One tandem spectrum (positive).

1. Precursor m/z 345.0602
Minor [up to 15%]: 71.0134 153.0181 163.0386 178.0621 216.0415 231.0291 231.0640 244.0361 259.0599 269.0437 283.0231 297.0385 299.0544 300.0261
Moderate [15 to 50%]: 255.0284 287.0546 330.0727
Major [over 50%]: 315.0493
The ion is C17H13O8+. CE 27.5.
Assigned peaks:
  315.0493: C16H11O7+
  297.0385: C16H9O6+
  287.0546: C15H11O6+
  269.0437: C15H9O5+
  259.0599: C14H11O5+
  71.0134: C3H3O2+
